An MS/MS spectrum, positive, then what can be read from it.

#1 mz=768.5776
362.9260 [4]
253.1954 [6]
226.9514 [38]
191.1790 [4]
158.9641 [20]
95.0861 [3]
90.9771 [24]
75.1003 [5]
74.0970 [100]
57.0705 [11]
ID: No annotation. Retention time: 11.4 min.

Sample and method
Source given for the study: environmental samples
Mass spectrometer: Q Exactive HF
Preparation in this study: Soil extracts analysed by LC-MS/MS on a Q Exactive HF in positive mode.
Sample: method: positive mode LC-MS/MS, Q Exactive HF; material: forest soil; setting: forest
Project: Tuebingen Forest Soil Meta-Metabolome
